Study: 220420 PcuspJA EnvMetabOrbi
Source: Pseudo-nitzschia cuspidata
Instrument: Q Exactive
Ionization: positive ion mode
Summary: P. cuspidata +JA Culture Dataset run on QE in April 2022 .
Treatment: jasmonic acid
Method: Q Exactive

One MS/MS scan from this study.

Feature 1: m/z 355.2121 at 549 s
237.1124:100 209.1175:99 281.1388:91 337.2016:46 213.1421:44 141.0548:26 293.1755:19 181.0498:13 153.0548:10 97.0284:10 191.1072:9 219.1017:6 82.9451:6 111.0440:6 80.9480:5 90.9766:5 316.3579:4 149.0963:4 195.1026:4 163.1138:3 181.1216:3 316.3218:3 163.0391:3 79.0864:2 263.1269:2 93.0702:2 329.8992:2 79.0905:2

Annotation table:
1 (355.2121): Best ion formula, uncertain: C19H31O6+.
Fragment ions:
337.2016: C19H29O5+ loss of H2O
293.1755: C17H25O4+ loss of C2H6O2
281.1388: C15H21O5+ loss of C4H10O
237.1124: C13H17O4+
209.1175: C12H17O3+
191.1072: C12H15O2+
181.0498: C9H9O4+
153.0548: C8H9O3+
141.0548: C7H9O3+
111.0440: C6H7O2+
97.0284: C5H5O2+
